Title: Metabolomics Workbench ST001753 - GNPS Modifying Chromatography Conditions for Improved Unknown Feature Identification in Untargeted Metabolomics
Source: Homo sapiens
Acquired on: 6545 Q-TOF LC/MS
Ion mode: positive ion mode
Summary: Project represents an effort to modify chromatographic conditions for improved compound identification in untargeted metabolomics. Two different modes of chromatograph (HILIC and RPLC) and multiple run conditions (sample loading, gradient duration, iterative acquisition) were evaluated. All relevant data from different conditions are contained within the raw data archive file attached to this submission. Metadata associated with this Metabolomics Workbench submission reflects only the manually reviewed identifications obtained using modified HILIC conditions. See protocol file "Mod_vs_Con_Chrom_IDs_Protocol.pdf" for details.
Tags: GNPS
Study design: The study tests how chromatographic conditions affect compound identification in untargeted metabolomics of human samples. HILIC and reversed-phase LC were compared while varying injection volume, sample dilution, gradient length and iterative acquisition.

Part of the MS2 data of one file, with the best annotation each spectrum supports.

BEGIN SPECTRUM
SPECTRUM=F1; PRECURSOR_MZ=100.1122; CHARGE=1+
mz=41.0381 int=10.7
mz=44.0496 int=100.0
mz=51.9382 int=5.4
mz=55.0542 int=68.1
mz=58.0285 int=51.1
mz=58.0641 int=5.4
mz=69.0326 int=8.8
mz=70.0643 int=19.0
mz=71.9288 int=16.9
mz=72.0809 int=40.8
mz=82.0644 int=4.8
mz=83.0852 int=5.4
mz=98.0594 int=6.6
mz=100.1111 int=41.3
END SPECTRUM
Ion C6H14N+, likely [M+H]+ of C6H13N; structure open.
Chance of each structure for C6H13N [M+H]+: CC1CCCCN1 0.13; Cyclohexylamine, NC1CCCCC1 0.06; 2,5-dimethylpyrrolidine, CC1CCC(C)N1 0.03; something else 0.78
Assigned peaks: 100.1111 = precursor; 83.0852 = C6H11+ (NH3 lost); 72.0809 = C4H10N+ (C2H4 lost); 70.0643 = C4H8N+ (C2H6 lost); 58.0641 = C3H8N+ (C3H6 lost); 55.0542 = C4H7+ (C2H7N lost); 44.0496 = C2H6N+ (C4H8 lost); 41.0381 = C3H5+ (C3H9N lost)

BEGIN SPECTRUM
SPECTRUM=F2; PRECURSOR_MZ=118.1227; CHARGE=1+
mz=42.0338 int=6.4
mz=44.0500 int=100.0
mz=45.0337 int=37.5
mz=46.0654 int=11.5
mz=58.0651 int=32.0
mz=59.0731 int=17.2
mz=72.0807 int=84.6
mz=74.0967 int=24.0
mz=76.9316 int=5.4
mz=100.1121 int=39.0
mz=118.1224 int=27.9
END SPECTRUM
[M+H]+ of N,N-Diethylethanolamine (C6H15NO); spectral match. CCN(CC)CCO Isomers are not excluded. Compound class: Organic nitrogen compounds > Organonitrogen compounds.
Assigned peaks: 118.1224 = precursor; 100.1121 = C6H14N+ (H2O lost); 74.0967 = C4H12N+ (C2H4O lost); 72.0807 = C4H10N+ (C2H6O lost); 58.0651 = C3H8N+ (C3H8O lost); 46.0654 = C2H8N+ (C4H8O lost); 45.0337 = C2H5O+ (C4H11N lost); 44.0500 = C2H6N+ (C4H10O lost)

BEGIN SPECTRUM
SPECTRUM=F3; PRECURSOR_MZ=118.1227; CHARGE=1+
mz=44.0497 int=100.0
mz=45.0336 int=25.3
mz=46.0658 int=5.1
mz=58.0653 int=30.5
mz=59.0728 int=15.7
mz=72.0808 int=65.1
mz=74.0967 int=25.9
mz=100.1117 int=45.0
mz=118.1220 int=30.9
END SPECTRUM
Level 2: N,N-Diethylethanolamine | C6H15NO | [M+H]+ | CCN(CC)CCO Stereochemistry is not determined. Compound class: Organic nitrogen compounds / Organonitrogen compounds.
Assigned peaks: 118.1220 = precursor; 100.1117 = C6H14N+ (H2O lost); 74.0967 = C4H12N+ (C2H4O lost); 72.0808 = C4H10N+ (C2H6O lost); 58.0653 = C3H8N+ (C3H8O lost); 46.0658 = C2H8N+ (C4H8O lost); 45.0336 = C2H5O+ (C4H11N lost); 44.0497 = C2H6N+ (C4H10O lost)

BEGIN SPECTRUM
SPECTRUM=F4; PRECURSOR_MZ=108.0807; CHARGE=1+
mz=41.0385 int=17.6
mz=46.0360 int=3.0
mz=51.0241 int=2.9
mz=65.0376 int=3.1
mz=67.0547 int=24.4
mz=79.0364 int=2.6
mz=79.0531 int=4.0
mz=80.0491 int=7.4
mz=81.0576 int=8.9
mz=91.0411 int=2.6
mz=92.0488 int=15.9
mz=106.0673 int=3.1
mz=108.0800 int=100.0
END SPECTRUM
[M+H]+ of C7H9N. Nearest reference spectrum 2,6-Dimethylpyridine, Cc1cccc(C)n1; the fit is partial, so an isomer is as likely. Class: Pyridines and derivatives.
Assigned peaks: 108.0800 = precursor; 92.0488 = C6H6N+ (CH4 lost); 80.0491 = C5H6N+ (C2H4 lost); 79.0531 = C6H7+ (CH3N lost); 67.0547 = C5H7+ (C2H3N lost); 65.0376 = C5H5+ (C2H5N lost); 41.0385 = C3H5+ (C4H5N lost)

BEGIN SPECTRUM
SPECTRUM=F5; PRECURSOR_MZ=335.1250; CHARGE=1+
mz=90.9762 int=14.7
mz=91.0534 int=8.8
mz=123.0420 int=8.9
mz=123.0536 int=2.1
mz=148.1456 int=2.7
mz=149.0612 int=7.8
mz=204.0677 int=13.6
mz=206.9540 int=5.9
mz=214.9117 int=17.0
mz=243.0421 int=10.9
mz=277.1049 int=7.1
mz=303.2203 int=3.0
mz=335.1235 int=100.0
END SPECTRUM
No annotation.

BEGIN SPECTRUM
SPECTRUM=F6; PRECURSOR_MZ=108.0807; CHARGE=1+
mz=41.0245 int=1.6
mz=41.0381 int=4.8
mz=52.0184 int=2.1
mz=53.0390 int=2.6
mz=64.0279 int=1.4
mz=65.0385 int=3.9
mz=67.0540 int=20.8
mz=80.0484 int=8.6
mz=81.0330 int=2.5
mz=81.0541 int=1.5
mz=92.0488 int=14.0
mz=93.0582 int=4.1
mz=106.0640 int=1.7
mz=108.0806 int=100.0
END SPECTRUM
Ion formula C7H10N+; adduct and structure open. Class: Pyridines and derivatives.
Assigned peaks: 108.0806 = precursor; 92.0488 = C6H6N+ (CH4 lost); 80.0484 = C5H6N+ (C2H4 lost); 67.0540 = C5H7+ (C2H3N lost); 65.0385 = C5H5+ (C2H5N lost); 53.0390 = C4H5+ (C3H5N lost); 52.0184 = C3H2N+ (C4H8 lost); 41.0381 = C3H5+ (C4H5N lost)

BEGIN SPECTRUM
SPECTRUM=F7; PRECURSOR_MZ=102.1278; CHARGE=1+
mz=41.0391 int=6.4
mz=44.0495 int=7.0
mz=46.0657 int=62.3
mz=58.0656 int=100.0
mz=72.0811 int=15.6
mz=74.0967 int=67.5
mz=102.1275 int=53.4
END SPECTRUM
Ion formula C6H16N+; adduct and structure open. Class: Organonitrogen compounds.
Assigned peaks: 102.1275 = precursor; 74.0967 = C4H12N+ (C2H4 lost); 72.0811 = C4H10N+ (C2H6 lost); 58.0656 = C3H8N+ (C3H8 lost); 46.0657 = C2H8N+ (C4H8 lost); 44.0495 = C2H6N+ (C4H10 lost); 41.0391 = C3H5+ (C3H11N lost)

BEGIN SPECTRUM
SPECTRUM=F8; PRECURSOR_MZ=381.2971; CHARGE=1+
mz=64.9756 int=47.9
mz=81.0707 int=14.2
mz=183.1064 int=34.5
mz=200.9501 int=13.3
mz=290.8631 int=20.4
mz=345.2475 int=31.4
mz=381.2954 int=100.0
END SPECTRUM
No confident match or formula.

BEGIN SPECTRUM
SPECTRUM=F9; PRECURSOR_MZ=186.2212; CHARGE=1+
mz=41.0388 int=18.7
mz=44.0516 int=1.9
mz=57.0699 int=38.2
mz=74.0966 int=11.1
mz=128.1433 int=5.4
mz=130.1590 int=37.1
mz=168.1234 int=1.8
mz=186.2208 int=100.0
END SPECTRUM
Ion formula C12H28N+; adduct and structure open. Class: Organonitrogen compounds.
Assigned peaks: 186.2208 = precursor; 130.1590 = C8H20N+ (C4H8 lost); 128.1433 = C8H18N+ (C4H10 lost); 74.0966 = C4H12N+ (C8H16 lost); 57.0699 = C4H9+ (C8H19N lost); 41.0388 = C3H5+ (C9H23N lost)

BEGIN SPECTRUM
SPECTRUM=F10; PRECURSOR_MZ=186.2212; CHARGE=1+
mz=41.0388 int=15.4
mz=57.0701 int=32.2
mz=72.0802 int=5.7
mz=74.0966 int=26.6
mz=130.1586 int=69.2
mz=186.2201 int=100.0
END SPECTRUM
Ion formula C12H28N+; adduct and structure open. Class: Organonitrogen compounds.
Assigned peaks: 186.2201 = precursor; 130.1586 = C8H20N+ (C4H8 lost); 74.0966 = C4H12N+ (C8H16 lost); 72.0802 = C4H10N+ (C8H18 lost); 57.0701 = C4H9+ (C8H19N lost); 41.0388 = C3H5+ (C9H23N lost)

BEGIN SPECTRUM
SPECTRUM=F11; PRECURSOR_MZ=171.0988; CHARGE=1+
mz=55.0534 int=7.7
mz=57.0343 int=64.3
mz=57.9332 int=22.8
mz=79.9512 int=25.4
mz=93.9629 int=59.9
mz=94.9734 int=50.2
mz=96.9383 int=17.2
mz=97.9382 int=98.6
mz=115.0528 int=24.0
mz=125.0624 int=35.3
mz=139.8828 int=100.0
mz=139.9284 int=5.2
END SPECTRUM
No confident match or formula.

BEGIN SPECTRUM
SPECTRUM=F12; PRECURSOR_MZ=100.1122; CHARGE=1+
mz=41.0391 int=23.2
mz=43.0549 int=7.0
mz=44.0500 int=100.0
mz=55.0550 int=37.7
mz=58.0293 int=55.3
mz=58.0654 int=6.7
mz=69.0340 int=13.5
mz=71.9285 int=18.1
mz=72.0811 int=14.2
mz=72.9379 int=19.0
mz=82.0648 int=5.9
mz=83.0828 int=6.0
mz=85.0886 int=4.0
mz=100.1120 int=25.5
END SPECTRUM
Ion C6H14N+, likely [M+H]+ of C6H13N; structure open.
Chance of each structure for C6H13N [M+H]+: CC1CCCCN1 0.13; Cyclohexylamine, NC1CCCCC1 0.06; 2,5-dimethylpyrrolidine, CC1CCC(C)N1 0.03; something else 0.78
Assigned peaks: 100.1120 = precursor; 72.0811 = C4H10N+ (C2H4 lost); 58.0654 = C3H8N+ (C3H6 lost); 55.0550 = C4H7+ (C2H7N lost); 44.0500 = C2H6N+ (C4H8 lost); 43.0549 = C3H7+ (C3H7N lost); 41.0391 = C3H5+ (C3H9N lost)

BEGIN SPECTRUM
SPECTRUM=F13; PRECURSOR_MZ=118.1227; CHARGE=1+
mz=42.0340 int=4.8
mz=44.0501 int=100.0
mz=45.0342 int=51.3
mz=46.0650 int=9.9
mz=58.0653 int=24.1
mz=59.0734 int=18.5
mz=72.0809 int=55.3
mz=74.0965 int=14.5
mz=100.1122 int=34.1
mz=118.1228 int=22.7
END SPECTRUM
C6H15NO, seen as [M+H]+. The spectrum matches N,N-Diethylethanolamine, CCN(CC)CCO (MSI level 2). Compound class: Organic nitrogen compounds > Organonitrogen compounds.
Assigned peaks: 118.1228 = precursor; 100.1122 = C6H14N+ (H2O lost); 74.0965 = C4H12N+ (C2H4O lost); 72.0809 = C4H10N+ (C2H6O lost); 58.0653 = C3H8N+ (C3H8O lost); 46.0650 = C2H8N+ (C4H8O lost); 45.0342 = C2H5O+ (C4H11N lost); 44.0501 = C2H6N+ (C4H10O lost)

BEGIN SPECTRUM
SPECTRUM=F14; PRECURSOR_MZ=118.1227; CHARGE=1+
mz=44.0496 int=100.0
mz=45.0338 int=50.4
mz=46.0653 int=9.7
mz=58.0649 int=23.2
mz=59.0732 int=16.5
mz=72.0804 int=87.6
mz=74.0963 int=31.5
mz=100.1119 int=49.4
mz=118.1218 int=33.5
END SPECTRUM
[M+H]+, C6H15NO, CCN(CC)CCO, N,N-Diethylethanolamine [level 2]. Belongs to Organonitrogen compounds.
Assigned peaks: 118.1218 = precursor; 100.1119 = C6H14N+ (H2O lost); 74.0963 = C4H12N+ (C2H4O lost); 72.0804 = C4H10N+ (C2H6O lost); 58.0649 = C3H8N+ (C3H8O lost); 46.0653 = C2H8N+ (C4H8O lost); 45.0338 = C2H5O+ (C4H11N lost); 44.0496 = C2H6N+ (C4H10O lost)

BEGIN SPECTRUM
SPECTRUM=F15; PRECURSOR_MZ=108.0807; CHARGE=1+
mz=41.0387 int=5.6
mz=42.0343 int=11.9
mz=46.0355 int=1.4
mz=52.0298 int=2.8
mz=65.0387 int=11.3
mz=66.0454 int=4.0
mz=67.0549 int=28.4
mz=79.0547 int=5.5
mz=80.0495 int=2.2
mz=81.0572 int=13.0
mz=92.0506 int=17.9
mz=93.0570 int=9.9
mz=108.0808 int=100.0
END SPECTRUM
Ion formula C7H10N+; adduct and structure open. Class: Pyridines and derivatives.
Assigned peaks: 108.0808 = precursor; 93.0570 = C6H7N+•; 80.0495 = C5H6N+ (C2H4 lost); 79.0547 = C6H7+ (CH3N lost); 67.0549 = C5H7+ (C2H3N lost); 65.0387 = C5H5+ (C2H5N lost); 42.0343 = C2H4N+ (C5H6 lost); 41.0387 = C3H5+ (C4H5N lost)

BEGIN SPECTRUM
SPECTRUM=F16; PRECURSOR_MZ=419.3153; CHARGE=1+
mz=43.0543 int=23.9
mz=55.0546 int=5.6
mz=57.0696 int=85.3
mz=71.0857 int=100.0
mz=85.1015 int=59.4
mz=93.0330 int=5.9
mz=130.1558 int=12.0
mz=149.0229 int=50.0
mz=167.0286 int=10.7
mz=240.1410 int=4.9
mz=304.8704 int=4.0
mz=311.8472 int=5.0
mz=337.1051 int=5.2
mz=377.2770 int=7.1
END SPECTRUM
Putatively Bis(3,5,5-trimethylhexyl) phthalate (C26H42O4, [M+H]+): CC(CCOC(=O)c1ccccc1C(=O)OCCC(C)CC(C)(C)C)CC(C)(C)C The isomer Maxacalcitol (C=C1C(=CC=C2CCCC3(C)C2CCC3C(C)OCCC(C)(C)O)CC(O)CC1O) fits about as well.
Assigned peaks: 149.0229 = C8H5O3+; 85.1015 = C6H13+; 71.0857 = C5H11+; 57.0696 = C4H9+; 43.0543 = C3H7+

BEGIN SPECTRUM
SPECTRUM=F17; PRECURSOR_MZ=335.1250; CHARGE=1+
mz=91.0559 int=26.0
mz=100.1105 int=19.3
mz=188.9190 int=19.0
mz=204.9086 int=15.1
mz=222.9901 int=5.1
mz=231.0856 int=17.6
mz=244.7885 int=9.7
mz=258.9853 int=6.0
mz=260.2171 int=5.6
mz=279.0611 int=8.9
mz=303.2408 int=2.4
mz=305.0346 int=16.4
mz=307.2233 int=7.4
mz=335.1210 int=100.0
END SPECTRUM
No annotation.

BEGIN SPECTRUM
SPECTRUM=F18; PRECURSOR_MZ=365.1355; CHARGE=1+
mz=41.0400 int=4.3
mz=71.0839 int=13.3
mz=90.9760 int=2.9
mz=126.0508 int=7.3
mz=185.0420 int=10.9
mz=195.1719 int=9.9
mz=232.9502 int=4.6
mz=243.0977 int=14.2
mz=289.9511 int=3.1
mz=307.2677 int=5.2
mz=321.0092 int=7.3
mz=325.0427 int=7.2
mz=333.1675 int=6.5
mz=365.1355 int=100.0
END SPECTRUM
Not annotated.

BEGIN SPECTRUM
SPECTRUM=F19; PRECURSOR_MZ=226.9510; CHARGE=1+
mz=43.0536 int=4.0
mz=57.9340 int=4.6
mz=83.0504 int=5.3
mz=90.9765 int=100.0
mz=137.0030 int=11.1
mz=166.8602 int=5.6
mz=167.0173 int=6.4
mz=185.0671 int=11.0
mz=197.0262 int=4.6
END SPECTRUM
Unassigned.

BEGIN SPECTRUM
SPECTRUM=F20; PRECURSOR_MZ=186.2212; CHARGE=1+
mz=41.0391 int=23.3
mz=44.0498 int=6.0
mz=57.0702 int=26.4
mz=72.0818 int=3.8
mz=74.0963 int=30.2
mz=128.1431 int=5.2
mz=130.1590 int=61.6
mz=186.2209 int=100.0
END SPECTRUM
[M+H]+ of Tributylamine (C12H27N); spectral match. CCCCN(CCCC)CCCC Regioisomers cannot be ruled out by MS2.
Assigned peaks: 186.2209 = precursor; 130.1590 = C8H20N+ (C4H8 lost); 128.1431 = C8H18N+ (C4H10 lost); 74.0963 = C4H12N+ (C8H16 lost); 57.0702 = C4H9+ (C8H19N lost)

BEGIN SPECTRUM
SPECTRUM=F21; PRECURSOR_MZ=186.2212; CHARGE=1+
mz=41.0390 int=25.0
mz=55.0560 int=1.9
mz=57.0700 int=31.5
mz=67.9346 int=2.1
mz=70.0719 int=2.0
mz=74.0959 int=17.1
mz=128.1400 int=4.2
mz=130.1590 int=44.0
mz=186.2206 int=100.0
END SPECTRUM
Ion formula C12H28N+; adduct and structure open. Class: Organonitrogen compounds.
Assigned peaks: 186.2206 = precursor; 130.1590 = C8H20N+ (C4H8 lost); 74.0959 = C4H12N+ (C8H16 lost); 57.0700 = C4H9+ (C8H19N lost); 41.0390 = C3H5+ (C9H23N lost)

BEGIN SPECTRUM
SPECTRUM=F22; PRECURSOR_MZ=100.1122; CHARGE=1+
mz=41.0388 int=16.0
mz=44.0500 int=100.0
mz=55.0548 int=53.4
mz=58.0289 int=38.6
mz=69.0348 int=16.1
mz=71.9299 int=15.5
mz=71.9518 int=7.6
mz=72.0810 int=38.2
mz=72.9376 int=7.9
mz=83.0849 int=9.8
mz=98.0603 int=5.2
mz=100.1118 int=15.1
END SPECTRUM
Ion C6H14N+, likely [M+H]+ of C6H13N; structure open.
Chance of each structure for C6H13N [M+H]+: CC1CCCCN1 0.13; Cyclohexylamine, NC1CCCCC1 0.06; 2,5-dimethylpyrrolidine, CC1CCC(C)N1 0.03; something else 0.78
Assigned peaks: 100.1118 = precursor; 83.0849 = C6H11+ (NH3 lost); 72.0810 = C4H10N+ (C2H4 lost); 55.0548 = C4H7+ (C2H7N lost); 44.0500 = C2H6N+ (C4H8 lost); 41.0388 = C3H5+ (C3H9N lost)

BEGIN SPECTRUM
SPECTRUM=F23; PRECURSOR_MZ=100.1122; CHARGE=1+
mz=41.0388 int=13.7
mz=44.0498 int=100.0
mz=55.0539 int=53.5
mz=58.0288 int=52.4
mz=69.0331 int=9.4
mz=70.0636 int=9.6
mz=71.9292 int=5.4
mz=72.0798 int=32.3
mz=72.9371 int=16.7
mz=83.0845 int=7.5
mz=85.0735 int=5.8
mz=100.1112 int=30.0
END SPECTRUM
Ion C6H14N+, likely [M+H]+ of C6H13N; structure open.
Chance of each structure for C6H13N [M+H]+: CC1CCCCN1 0.13; Cyclohexylamine, NC1CCCCC1 0.06; 2,5-dimethylpyrrolidine, CC1CCC(C)N1 0.03; something else 0.78
Assigned peaks: 100.1112 = precursor; 83.0845 = C6H11+ (NH3 lost); 72.0798 = C4H10N+ (C2H4 lost); 55.0539 = C4H7+ (C2H7N lost); 44.0498 = C2H6N+ (C4H8 lost); 41.0388 = C3H5+ (C3H9N lost)

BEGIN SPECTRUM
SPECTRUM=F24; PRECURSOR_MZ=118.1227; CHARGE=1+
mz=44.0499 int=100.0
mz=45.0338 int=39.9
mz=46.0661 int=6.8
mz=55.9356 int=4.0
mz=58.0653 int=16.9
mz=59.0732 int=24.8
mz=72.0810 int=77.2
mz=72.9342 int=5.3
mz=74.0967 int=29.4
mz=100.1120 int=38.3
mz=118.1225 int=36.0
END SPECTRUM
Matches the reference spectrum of N,N-Diethylethanolamine. Formula C6H15NO, ion [M+H]+, structure CCN(CC)CCO. Regioisomers cannot be ruled out by MS2. Belongs to Organonitrogen compounds.
Assigned peaks: 118.1225 = precursor; 100.1120 = C6H14N+ (H2O lost); 74.0967 = C4H12N+ (C2H4O lost); 72.0810 = C4H10N+ (C2H6O lost); 58.0653 = C3H8N+ (C3H8O lost); 45.0338 = C2H5O+ (C4H11N lost); 44.0499 = C2H6N+ (C4H10O lost)

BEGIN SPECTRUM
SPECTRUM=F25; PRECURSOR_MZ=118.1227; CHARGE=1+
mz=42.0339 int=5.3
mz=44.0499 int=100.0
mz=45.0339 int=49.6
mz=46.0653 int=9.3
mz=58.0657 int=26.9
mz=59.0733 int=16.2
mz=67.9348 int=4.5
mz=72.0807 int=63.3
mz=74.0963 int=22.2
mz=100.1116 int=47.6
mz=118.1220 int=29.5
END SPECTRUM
C6H15NO, seen as [M+H]+. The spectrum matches N,N-Diethylethanolamine, CCN(CC)CCO (MSI level 2). Stereochemistry is not determined. Belongs to Organonitrogen compounds.
Assigned peaks: 118.1220 = precursor; 100.1116 = C6H14N+ (H2O lost); 74.0963 = C4H12N+ (C2H4O lost); 72.0807 = C4H10N+ (C2H6O lost); 58.0657 = C3H8N+ (C3H8O lost); 46.0653 = C2H8N+ (C4H8O lost); 45.0339 = C2H5O+ (C4H11N lost); 44.0499 = C2H6N+ (C4H10O lost)

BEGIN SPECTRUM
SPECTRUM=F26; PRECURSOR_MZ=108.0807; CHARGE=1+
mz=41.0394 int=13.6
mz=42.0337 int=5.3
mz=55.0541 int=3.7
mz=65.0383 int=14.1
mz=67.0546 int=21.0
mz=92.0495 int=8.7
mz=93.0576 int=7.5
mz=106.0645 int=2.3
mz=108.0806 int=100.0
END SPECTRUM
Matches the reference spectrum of 2,6-Dimethylpyridine. Formula C7H9N, ion [M+H]+, structure c1ccc(C)nc1C. Stereochemistry is not determined. Class: Organoheterocyclic compounds / Pyridines and derivatives.
Assigned peaks: 108.0806 = precursor; 93.0576 = C6H7N+•; 92.0495 = C6H6N+ (CH4 lost); 67.0546 = C5H7+ (C2H3N lost); 65.0383 = C5H5+ (C2H5N lost); 42.0337 = C2H4N+ (C5H6 lost); 41.0394 = C3H5+ (C4H5N lost)

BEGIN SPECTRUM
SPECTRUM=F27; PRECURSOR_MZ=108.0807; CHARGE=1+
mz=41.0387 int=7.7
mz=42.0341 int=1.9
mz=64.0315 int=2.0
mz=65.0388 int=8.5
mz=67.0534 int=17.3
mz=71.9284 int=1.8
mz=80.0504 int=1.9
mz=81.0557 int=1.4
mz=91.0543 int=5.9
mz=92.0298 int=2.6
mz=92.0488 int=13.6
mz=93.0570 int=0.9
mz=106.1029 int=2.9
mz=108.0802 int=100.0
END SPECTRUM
Tentative: 2,6-Dimethylpyridine (C7H9N, [M+H]+), Cc1cccc(C)n1, or a close isomer. (Organoheterocyclic compounds > Pyridines and derivatives).
Assigned peaks: 108.0802 = precursor; 92.0488 = C6H6N+ (CH4 lost); 67.0534 = C5H7+ (C2H3N lost); 65.0388 = C5H5+ (C2H5N lost); 42.0341 = C2H4N+ (C5H6 lost); 41.0387 = C3H5+ (C4H5N lost)

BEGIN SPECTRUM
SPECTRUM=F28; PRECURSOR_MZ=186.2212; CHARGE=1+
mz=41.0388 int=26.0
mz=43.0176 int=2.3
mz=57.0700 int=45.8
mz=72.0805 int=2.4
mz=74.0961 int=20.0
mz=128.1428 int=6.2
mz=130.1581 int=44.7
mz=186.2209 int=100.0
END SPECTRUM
Neutral formula C12H27N ([M+H]+); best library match Tributylamine, SMILES CCCCN(CCCC)CCCC.
Assigned peaks: 186.2209 = precursor; 130.1581 = C8H20N+ (C4H8 lost); 128.1428 = C8H18N+ (C4H10 lost); 74.0961 = C4H12N+ (C8H16 lost); 72.0805 = C4H10N+ (C8H18 lost); 57.0700 = C4H9+ (C8H19N lost)

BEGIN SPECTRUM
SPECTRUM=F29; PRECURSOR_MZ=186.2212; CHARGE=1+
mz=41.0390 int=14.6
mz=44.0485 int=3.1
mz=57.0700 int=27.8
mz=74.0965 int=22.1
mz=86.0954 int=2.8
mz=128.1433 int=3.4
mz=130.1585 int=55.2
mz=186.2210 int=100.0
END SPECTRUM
Ion formula C12H28N+; adduct and structure open. Class: Organonitrogen compounds.
Assigned peaks: 186.2210 = precursor; 130.1585 = C8H20N+ (C4H8 lost); 128.1433 = C8H18N+ (C4H10 lost); 86.0954 = C5H12N+ (C7H16 lost); 74.0965 = C4H12N+ (C8H16 lost); 57.0700 = C4H9+ (C8H19N lost); 44.0485 = C2H6N+ (C10H22 lost); 41.0390 = C3H5+ (C9H23N lost)

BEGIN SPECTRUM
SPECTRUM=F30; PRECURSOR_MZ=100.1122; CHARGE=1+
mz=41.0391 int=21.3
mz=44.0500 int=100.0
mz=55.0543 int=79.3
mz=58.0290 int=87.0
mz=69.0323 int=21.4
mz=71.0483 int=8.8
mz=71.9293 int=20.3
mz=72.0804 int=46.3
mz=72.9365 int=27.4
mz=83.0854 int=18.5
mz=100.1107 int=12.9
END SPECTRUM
Ion C6H14N+, likely [M+H]+ of C6H13N; structure open.
Chance of each structure for C6H13N [M+H]+: CC1CCCCN1 0.13; Cyclohexylamine, NC1CCCCC1 0.06; 2,5-dimethylpyrrolidine, CC1CCC(C)N1 0.03; something else 0.78
Assigned peaks: 100.1107 = precursor; 83.0854 = C6H11+ (NH3 lost); 72.0804 = C4H10N+ (C2H4 lost); 55.0543 = C4H7+ (C2H7N lost); 44.0500 = C2H6N+ (C4H8 lost); 41.0391 = C3H5+ (C3H9N lost)

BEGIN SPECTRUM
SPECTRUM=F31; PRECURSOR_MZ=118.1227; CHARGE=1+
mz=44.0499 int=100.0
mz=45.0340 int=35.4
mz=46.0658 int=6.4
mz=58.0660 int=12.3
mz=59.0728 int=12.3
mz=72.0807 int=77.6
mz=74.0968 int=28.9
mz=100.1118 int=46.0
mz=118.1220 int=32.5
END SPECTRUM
[M+H]+, C6H15NO, CCN(CC)CCO, N,N-Diethylethanolamine [level 2] Stereochemistry is not determined. (Organic nitrogen compounds / Organonitrogen compounds).
Assigned peaks: 118.1220 = precursor; 100.1118 = C6H14N+ (H2O lost); 74.0968 = C4H12N+ (C2H4O lost); 72.0807 = C4H10N+ (C2H6O lost); 58.0660 = C3H8N+ (C3H8O lost); 46.0658 = C2H8N+ (C4H8O lost); 45.0340 = C2H5O+ (C4H11N lost); 44.0499 = C2H6N+ (C4H10O lost)

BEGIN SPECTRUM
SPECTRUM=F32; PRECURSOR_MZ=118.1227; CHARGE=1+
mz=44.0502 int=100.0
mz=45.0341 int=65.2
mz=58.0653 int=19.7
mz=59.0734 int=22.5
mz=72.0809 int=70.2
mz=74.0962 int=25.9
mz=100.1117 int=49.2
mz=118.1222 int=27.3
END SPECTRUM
Level 2: N,N-Diethylethanolamine | C6H15NO | [M+H]+ | CCN(CC)CCO Isomers are not excluded. Compound class: Organonitrogen compounds.
Assigned peaks: 118.1222 = precursor; 100.1117 = C6H14N+ (H2O lost); 74.0962 = C4H12N+ (C2H4O lost); 72.0809 = C4H10N+ (C2H6O lost); 58.0653 = C3H8N+ (C3H8O lost); 45.0341 = C2H5O+ (C4H11N lost); 44.0502 = C2H6N+ (C4H10O lost)

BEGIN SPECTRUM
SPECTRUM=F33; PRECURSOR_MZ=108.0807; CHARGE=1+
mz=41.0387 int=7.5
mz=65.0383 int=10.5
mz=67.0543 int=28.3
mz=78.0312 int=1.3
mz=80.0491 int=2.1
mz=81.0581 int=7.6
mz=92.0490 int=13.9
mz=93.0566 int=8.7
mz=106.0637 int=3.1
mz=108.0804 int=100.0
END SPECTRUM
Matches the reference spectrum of 2,6-Dimethylpyridine. Formula C7H9N, ion [M+H]+, structure Cc1cccc(C)n1. (Organoheterocyclic compounds / Pyridines and derivatives).
Assigned peaks: 108.0804 = precursor; 93.0566 = C6H7N+•; 92.0490 = C6H6N+ (CH4 lost); 80.0491 = C5H6N+ (C2H4 lost); 67.0543 = C5H7+ (C2H3N lost); 65.0383 = C5H5+ (C2H5N lost); 41.0387 = C3H5+ (C4H5N lost)
